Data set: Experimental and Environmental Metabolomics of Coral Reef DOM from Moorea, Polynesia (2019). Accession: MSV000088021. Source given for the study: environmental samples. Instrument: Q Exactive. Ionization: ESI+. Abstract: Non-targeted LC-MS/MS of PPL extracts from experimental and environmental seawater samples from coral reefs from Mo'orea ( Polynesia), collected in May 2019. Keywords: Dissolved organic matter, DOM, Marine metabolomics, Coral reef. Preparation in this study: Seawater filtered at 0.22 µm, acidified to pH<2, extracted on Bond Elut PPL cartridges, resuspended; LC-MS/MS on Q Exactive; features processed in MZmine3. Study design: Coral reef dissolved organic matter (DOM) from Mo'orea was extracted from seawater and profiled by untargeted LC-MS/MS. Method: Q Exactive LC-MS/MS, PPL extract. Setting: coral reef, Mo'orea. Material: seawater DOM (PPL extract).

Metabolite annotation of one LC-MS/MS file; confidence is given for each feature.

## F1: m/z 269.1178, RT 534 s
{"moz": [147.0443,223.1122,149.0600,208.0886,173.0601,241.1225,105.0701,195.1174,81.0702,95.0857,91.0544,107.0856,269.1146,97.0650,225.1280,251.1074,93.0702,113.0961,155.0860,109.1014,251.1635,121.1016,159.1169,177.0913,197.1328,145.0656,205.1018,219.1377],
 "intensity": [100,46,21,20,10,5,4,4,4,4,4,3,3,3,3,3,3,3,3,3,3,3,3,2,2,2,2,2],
 "label": ["C9H7O2+","C16H15O+ loss of CH2O2","C9H9O2+","C15H12O+•","C11H9O2+ loss of C6H8O","C16H17O2+ loss of CO","C8H9+","C15H15+ loss of C2H2O3","","","","","C17H17O3+ (precursor)","","","","","","","","","","","","","","",""]}
What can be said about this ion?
Ion formula C17H17O3+; adduct and structure open. Confidence 1.00.

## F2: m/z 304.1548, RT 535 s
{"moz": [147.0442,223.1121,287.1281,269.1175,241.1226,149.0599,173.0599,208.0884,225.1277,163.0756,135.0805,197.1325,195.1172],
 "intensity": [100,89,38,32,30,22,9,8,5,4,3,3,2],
 "label": ["C9H7O2+","C16H15O+ loss of CH7NO3","C17H19O4+ loss of NH3","C17H17O3+ loss of H2O + NH3","C16H17O2+ loss of CH5NO2","C9H9O2+","C11H9O2+","","C16H17O+ loss of CH5NO3","","","",""]}
Annotation?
Likely formula C17H18O4 ([M+NH4]+, ion C17H22NO4+). Confidence 0.96.

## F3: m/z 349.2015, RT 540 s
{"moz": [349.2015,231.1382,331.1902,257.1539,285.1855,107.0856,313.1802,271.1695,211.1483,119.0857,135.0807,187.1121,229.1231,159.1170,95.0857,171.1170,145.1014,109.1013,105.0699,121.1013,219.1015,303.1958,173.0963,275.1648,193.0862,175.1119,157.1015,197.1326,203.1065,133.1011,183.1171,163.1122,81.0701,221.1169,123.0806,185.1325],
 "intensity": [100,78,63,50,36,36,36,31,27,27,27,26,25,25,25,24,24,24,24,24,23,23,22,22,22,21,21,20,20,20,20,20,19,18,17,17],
 "label": ["C20H29O5+ (precursor)","C15H19O2+","C20H27O4+ loss of H2O","C17H21O2+ loss of C3H8O3","C19H25O2+ loss of CH2O2 + H2O","C8H11+","C20H25O3+ loss of 2 H2O","C18H23O2+ loss of C2H6O3","C16H19+","C9H11+","C9H11O+","C13H15O+","C15H17O2+","C12H15+","C7H11+","C13H15+","C11H13+","C8H13+","C8H9+","C9H13+","C13H15O3+","C19H27O3+ loss of CH2O2","C12H13O+","C17H23O3+ loss of C3H6O2","C11H13O3+","C12H15O+","C12H13+","C15H17+","C13H15O2+","C10H13+","C14H15+","C11H15O+","C6H9+","C13H17O3+","C8H11O+","C14H17+"]}
Annotation?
Ion formula C20H29O5+; adduct and structure open. Confidence 1.00.

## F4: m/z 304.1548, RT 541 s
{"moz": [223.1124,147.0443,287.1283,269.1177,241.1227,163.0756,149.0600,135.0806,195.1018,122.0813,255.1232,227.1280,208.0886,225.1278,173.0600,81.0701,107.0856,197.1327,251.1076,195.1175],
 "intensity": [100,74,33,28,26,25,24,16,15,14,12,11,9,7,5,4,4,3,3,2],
 "label": ["C16H15O+ loss of CH7NO3","C9H7O2+","C17H19O4+ loss of NH3","C17H17O3+ loss of H2O + NH3","C16H17O2+ loss of CH5NO2","C10H11O2+","C9H9O2+","C9H11O+","C11H15O3+","","","C12H19O4+ loss of C5H3N","","C16H17O+ loss of CH5NO3","C11H9O2+","C6H9+","C8H11+","","",""]}
Identity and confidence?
Likely formula C17H18O4 ([M+NH4]+, ion C17H22NO4+). Confidence 0.93.

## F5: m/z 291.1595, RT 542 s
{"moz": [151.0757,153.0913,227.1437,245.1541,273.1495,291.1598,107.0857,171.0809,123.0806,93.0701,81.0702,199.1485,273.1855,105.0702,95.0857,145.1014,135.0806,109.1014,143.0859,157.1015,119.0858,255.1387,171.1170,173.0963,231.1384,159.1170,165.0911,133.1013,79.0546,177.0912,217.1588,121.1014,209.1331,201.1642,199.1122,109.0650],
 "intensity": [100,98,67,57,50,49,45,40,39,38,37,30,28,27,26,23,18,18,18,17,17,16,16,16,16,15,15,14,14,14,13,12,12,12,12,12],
 "label": ["C9H11O2+","C9H13O2+","C16H19O+ loss of CH2O2 + H2O","C16H21O2+ loss of CH2O2","C17H21O3+ loss of H2O","C17H23O4+ (precursor)","C8H11+","C12H11O+","C8H11O+","C7H9+","C6H9+","C15H19+ loss of C2H4O4","","C8H9+","C7H11+","C11H13+","C9H11O+","C8H13+","C11H11+","C12H13+","C9H11+","C17H19O2+ loss of 2 H2O","C13H15+","C12H13O+","C15H19O2+ loss of C2H4O2","C12H15+","C10H13O2+","C10H13+","C6H7+","C11H13O2+","C15H21O+ loss of C2H2O3","C9H13+","C16H17+ loss of CH6O4","C15H21+ loss of C2H2O4","C14H15O+ loss of C3H8O3","C7H9O+"]}
What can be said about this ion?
Ion formula C17H23O4+; adduct and structure open. Confidence 1.00.

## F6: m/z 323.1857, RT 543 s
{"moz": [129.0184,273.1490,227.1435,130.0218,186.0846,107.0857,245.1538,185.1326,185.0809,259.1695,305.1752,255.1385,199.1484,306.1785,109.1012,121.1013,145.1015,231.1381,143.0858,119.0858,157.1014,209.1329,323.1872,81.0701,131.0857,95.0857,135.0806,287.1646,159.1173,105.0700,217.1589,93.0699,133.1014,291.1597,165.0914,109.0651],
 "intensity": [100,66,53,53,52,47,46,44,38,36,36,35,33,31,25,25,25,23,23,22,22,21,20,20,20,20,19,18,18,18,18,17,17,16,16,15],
 "label": ["C5H5O4+","C17H21O3+ loss of CH6O2","C16H19O+ loss of C2H8O4","","","C8H11+","C16H21O2+ loss of C2H6O3","C14H17+","C9H13O4+","C17H23O2+ loss of CH2O2 + H2O","C18H25O4+ loss of H2O","C17H19O2+ loss of CH8O3","C15H19+","","C8H13+","C9H13+","C11H13+","C15H19O2+ loss of C3H8O3","C11H11+","C9H11+","C12H13+","C16H17+","C18H27O5+ (precursor)","C6H9+","C10H11+","C7H11+","C9H11O+","C18H23O3+ loss of 2 H2O","C12H15+","C8H9+","C15H21O+","C7H9+","C10H13+","C17H23O4+ loss of CH4O","C10H13O2+","C7H9O+"]}
What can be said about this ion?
Ion formula probably C18H27O5+. Confidence 0.87.

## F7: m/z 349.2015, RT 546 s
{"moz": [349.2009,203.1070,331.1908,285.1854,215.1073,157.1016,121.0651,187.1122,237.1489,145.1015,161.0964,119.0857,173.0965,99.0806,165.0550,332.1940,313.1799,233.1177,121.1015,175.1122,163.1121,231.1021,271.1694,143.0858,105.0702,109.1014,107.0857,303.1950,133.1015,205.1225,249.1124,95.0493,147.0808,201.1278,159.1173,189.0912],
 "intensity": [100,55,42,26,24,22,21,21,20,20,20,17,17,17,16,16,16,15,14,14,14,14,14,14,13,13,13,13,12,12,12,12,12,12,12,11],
 "label": ["C20H29O5+ (precursor)","C13H15O2+","C20H27O4+ loss of H2O","C19H25O2+ loss of CH2O2 + H2O","C14H15O2+","C12H13+","C8H9O+","C13H15O+","C14H21O3+","C11H13+","C11H13O+","C9H11+","C12H13O+","C6H11O+","C9H9O3+","","C20H25O3+ loss of 2 H2O","C14H17O3+","C9H13+","C12H15O+","C11H15O+","C14H15O3+","C18H23O2+ loss of C2H6O3","C11H11+","C8H9+","C8H13+","C8H11+","C19H27O3+ loss of CH2O2","C10H13+","C13H17O2+","C14H17O4+","C6H7O+","C10H11O+","C14H17O+","C12H15+","C12H13O2+"]}
Identity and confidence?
Ion formula C20H29O5+; adduct and structure open. Confidence 0.99.

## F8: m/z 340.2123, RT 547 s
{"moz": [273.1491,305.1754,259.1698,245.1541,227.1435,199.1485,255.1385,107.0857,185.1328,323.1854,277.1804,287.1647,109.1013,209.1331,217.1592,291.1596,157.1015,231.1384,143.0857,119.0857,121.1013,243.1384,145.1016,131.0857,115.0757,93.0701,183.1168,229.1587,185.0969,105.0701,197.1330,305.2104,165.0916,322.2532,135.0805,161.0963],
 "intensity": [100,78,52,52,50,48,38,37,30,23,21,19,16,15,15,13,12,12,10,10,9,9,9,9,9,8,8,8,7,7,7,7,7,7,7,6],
 "label": ["C17H21O3+ loss of CH9NO2","C18H25O4+ loss of H2O + NH3","C17H23O2+ loss of CH7NO3","C16H21O2+ loss of C2H9NO3","C16H19O+","C15H19+","C17H19O2+ loss of CH11NO3","C8H11+","C14H17+","C18H27O5+ loss of NH3","C17H25O3+ loss of CH5NO2","C18H23O3+ loss of 2 H2O + NH3","C8H13+","C16H17+","C15H21O+","C17H23O4+ loss of CH7NO","C12H13+","C15H19O2+","C11H11+","C9H11+","C9H13+","C16H19O2+ loss of C2H11NO3","C11H13+","C10H11+","C6H11O2+","C7H9+","C14H15+","C16H21O+","C13H13O+","C8H9+","C15H17+","","C10H13O2+","","C9H11O+","C11H13O+"]}
What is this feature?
Likely formula C18H26O5 ([M+NH4]+, ion C18H30NO5+). Confidence 0.99.

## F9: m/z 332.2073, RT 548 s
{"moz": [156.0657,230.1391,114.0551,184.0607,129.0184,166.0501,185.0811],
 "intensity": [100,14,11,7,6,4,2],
 "label": ["C7H10NO3+","C11H20NO4+","C5H8NO2+","","C5H5O4+","",""]}
What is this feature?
Likely formula C16H29NO6 ([M+H]+, ion C16H30NO6+). Confidence 0.98.

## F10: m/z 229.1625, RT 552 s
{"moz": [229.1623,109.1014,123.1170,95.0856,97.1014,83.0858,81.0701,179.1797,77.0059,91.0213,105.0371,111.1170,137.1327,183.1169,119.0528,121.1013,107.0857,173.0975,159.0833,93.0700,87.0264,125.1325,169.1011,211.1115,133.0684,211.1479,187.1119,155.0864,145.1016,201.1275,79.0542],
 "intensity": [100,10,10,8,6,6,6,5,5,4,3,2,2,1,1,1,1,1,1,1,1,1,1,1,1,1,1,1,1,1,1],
 "label": ["C13H25OS+ (precursor)","C8H13+","C9H15+","C7H11+","C7H13+","C6H11+","C6H9+","C13H23+ loss of H2OS","C2H5OS+","C3H7OS+","C4H9OS+","C8H15+","C10H17+ loss of C3H8OS","","C5H11OS+","C9H13+","C8H11+","","C8H15OS+ loss of C5H10","C7H9+","C4H7S+","C9H17+","","","C6H13OS+ loss of C7H12","","","","","","C6H7+"]}
What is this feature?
Likely formula C13H24OS ([M+H]+, ion C13H25OS+). Confidence 0.90.

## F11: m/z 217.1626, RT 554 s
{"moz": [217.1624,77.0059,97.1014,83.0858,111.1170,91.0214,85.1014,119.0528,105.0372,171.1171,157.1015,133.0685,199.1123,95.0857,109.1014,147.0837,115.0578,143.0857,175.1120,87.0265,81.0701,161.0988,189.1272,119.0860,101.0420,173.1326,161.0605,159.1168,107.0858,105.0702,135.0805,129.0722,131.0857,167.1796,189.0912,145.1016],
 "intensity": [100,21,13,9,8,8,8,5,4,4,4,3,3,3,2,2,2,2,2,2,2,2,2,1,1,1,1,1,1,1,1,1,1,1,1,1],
 "label": ["C12H25OS+ (precursor)","C2H5OS+","C7H13+","C6H11+","C8H15+","C3H7OS+","C6H13+","C5H11OS+ loss of C7H14","C4H9OS+","","","C6H13OS+ loss of C6H12","","C7H11+","C8H13+","C7H15OS+ loss of C5H10","C6H11S+","","","C4H7S+","C6H9+","C8H17OS+ loss of C4H8","","","C5H9S+","","","","C8H11+","","","","","C12H23+ loss of H2OS","",""]}
What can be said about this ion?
Likely formula C12H24OS ([M+H]+, ion C12H25OS+). Confidence 0.96.

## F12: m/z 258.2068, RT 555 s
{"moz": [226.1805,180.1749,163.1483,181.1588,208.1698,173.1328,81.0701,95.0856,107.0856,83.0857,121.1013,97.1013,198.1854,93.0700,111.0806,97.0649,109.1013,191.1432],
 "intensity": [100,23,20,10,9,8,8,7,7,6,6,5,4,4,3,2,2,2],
 "label": ["C13H24NO2+ loss of CH4O","C12H22N+ loss of C2H6O3","C12H19+ loss of C2H9NO3","C12H21O+ loss of C2H7NO2","C13H22NO+ loss of CH6O2","C13H17+ loss of CH11NO3","C6H9+","C7H11+","C8H11+","C6H11+","C9H13+","C7H13+","","","","","",""]}
Identity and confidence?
Ion formula C14H28NO3+; adduct and structure open. Likely class: Fatty Acyls. Confidence 1.00.

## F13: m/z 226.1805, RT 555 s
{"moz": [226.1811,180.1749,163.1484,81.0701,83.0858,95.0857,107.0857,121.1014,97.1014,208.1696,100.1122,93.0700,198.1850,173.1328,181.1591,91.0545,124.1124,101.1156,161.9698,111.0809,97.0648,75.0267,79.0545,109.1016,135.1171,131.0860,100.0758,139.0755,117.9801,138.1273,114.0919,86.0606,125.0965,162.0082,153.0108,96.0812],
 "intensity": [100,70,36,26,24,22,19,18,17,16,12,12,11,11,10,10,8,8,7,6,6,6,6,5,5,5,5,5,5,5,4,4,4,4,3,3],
 "label": ["C13H24NO2+ (precursor)","C12H22N+ loss of CH2O2","C12H19+ loss of CH5NO2","C6H9+","C6H11+","C7H11+","C8H11+","C9H13+","C7H13+","C13H22NO+ loss of H2O","","C7H9+","","C13H17+ loss of 2 H2O + NH3","C12H21O+ loss of CH3NO","C7H7+","C8H14N+","","","C7H11O+","C6H9O+","","C6H7+","C8H13+","C10H15+ loss of C3H9NO2","C10H11+ loss of C3H13NO2","C5H10NO+","","","C9H16N+ loss of C4H8O2","C6H12NO+","","C8H13O+","","","C6H10N+"]}
Which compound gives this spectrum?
Level 3: related to the [M+H-H2O]+ ion of Brassylic acid, O=C(O)CCCCCCCCCCCC(=O)O, with +HN -O (-0.9840 Da). That gives C13H24NO2+. The scaffold is a hypothesis. May be an in-source fragment of F12.

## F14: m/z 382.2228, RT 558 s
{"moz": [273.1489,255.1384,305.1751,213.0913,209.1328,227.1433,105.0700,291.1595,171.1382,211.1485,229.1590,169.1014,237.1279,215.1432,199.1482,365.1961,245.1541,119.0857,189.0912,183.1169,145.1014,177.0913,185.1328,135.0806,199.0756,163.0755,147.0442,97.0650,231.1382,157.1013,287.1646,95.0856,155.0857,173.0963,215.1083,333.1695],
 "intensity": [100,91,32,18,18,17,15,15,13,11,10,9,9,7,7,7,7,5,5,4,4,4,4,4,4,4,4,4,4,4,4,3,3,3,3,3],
 "label": ["C17H21O3+","C17H19O2+","C18H25O4+ loss of C2H7NO2","","C16H17+","","C8H9+","C17H23O4+ loss of C3H9NO2","C10H19O2+","","C16H21O+","C13H13+","C17H17O+","C15H19O+","C15H19+","C20H29O6+ loss of NH3","C16H21O2+","C9H11+","C12H13O2+","C14H15+","C11H13+","C11H13O2+","C14H17+","","","","","","","","","","","","",""]}
Best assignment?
Likely formula C20H28O6 ([M+NH4]+, ion C20H32NO6+). Confidence 0.99.

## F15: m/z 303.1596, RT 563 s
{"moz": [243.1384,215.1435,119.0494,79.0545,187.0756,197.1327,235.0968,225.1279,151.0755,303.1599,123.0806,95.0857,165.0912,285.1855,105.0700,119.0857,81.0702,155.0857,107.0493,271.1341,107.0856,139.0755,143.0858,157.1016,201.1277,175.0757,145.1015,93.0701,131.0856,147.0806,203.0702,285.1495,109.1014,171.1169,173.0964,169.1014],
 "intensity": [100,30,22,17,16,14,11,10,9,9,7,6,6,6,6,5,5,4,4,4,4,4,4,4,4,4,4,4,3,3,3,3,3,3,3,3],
 "label": ["C16H19O2+ loss of C2H4O2","C15H19O+ loss of C3H4O3","C8H7O+","C6H7+","C12H11O2+","C15H17+","C13H15O4+ loss of C5H8","C16H17O+ loss of C2H6O3","C9H11O2+","C18H23O4+ (precursor)","C8H11O+","C7H11+","C10H13O2+","","C8H9+","C9H11+","C6H9+","C12H11+","C7H7O+","C17H19O3+ loss of CH4O","C8H11+","C8H11O2+","C11H11+","C12H13+","","","","","","","","","","","",""]}
What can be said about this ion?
Ion formula C18H23O4+; adduct and structure open. Confidence 1.00.

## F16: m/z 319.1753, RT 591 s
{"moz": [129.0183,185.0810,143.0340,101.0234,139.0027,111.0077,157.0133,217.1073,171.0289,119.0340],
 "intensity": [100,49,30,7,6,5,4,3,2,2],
 "label": ["C5H5O4+","C9H13O4+","C6H7O4+","C4H5O3+","","C5H3O3+","","","",""]}
What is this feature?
Likely formula C15H26O7 ([M+H]+, ion C15H27O7+). Likely class: Carboxylic acids and derivatives. Confidence 1.00.
Chance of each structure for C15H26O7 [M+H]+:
  CCCCOC(=O)CC(O)(CC(=O)OCCCC)C(=O)OC (in silico) 12%
  CCCCOC(=O)CC(O)(CC(=O)OC)C(=O)OCCCC (in silico) 7%
  CCCCOC(CC(=O)OC)(CC(=O)OCCC)C(=O)OC 3%
  something else 78%

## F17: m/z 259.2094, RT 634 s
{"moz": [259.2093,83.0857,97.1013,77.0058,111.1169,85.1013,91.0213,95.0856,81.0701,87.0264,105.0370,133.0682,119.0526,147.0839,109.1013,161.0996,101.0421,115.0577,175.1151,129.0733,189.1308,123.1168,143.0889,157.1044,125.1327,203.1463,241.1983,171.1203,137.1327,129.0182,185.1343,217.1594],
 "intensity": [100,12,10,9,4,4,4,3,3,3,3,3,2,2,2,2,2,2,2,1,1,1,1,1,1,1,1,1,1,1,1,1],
 "label": ["C15H31OS+ (precursor)","C6H11+","C7H13+","C2H5OS+","C8H15+","C6H13+","C3H7OS+","C7H11+","C6H9+","C4H7S+","C4H9OS+","C6H13OS+","C5H11OS+","C7H15OS+","C8H13+","C8H17OS+ loss of C7H14","C5H9S+","C6H11S+","C9H19OS+ loss of C6H12","C7H13S+","C10H21OS+ loss of C5H10","C9H15+","C8H15S+","C9H17S+","C9H17+","C11H23OS+ loss of C4H8","C15H29S+ loss of H2O","C10H19S+ loss of C5H12O","C10H17+","","",""]}
Identity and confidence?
Likely formula C15H30OS ([M+H]+, ion C15H31OS+). Confidence 0.92.

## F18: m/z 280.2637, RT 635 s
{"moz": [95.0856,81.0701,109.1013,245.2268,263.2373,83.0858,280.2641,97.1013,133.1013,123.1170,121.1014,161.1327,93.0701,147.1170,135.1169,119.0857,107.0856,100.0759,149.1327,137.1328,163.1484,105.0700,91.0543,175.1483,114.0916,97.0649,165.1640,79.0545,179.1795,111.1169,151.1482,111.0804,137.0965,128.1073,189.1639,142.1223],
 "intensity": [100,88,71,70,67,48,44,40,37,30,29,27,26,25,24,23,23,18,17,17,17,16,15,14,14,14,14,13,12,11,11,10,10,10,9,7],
 "label": ["C7H11+","C6H9+","C8H13+","C18H29+ loss of H2O + NH3","C18H31O+ loss of NH3","C6H11+","C18H34NO+ (precursor)","C7H13+","C10H13+","C9H15+","C9H13+","","C7H9+","C11H15+","C10H15+","C9H11+","C8H11+","C5H10NO+","C11H17+","C10H17+","C12H19+","C8H9+","C7H7+","","C6H12NO+","C6H9O+","C12H21+","C6H7+","C13H23+","C8H15+","C11H19+","C7H11O+","C9H13O+","C7H14NO+","","C8H16NO+"]}
What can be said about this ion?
Ion formula C18H34NO+; adduct and structure open. Likely class: Fatty Acyls. Confidence 0.99.
